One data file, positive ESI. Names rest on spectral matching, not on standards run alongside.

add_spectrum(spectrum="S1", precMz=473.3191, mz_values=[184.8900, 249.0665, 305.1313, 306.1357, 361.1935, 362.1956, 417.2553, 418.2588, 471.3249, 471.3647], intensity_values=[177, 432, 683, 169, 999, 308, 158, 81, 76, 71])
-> Unassigned. Elutes at 9.8 min.

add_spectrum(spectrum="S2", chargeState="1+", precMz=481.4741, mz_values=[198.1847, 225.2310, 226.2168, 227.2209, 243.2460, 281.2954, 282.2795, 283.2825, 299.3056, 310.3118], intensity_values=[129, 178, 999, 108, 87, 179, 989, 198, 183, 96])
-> C30H61N2O2+; most likely C30H60N2O2 as [M+H]+. No structure assigned. Confidence 0.97. Elutes at 10.5 min.
Annotated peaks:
- 310.3118 = C20H40NO+
- 299.3056 = C18H39N2O+
- 282.2795 = C18H36NO+
- 281.2954 = C18H37N2+
- 226.2168 = C14H28NO+
- 198.1847 = C12H24NO+
Candidates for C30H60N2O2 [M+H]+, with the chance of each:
- CCCCCCCCCCCCCCCC(=O)NCCNC(=O)CCCCCCCCCCC (in silico): 0.18
- something else: 0.82

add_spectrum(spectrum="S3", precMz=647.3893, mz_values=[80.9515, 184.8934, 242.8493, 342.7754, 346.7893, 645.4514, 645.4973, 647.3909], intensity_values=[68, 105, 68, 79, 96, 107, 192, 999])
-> Not annotated. Elutes at 10.0 min.

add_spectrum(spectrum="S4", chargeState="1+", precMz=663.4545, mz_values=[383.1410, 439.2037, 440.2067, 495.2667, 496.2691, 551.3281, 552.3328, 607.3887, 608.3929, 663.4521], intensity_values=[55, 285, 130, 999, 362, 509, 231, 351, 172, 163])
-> [M+H]+ of Tris(2,4-di-tert-butylphenyl)phosphate (C42H63O4P); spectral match. CC(C)(C)c1ccc(OP(=O)(Oc2ccc(C(C)(C)C)cc2C(C)(C)C)Oc2ccc(C(C)(C)C)cc2C(C)(C)C)c(C(C)(C)C)c1. Elutes at 11.9 min.
Annotated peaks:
- 663.4521 = C42H64O4P+ (precursor)
- 551.3281 = C34H48O4P+
- 495.2667 = C30H40O4P+
- 439.2037 = C26H32O4P+
- 383.1410 = C22H24O4P+

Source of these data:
Organism or sample type: Homo sapiens
Mass spectrometer: maXis
Preparation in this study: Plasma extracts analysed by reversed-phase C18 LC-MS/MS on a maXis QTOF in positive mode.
Material: blood plasma
Method: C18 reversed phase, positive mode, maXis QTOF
Title: ONR - Human-Plasma - QTOF
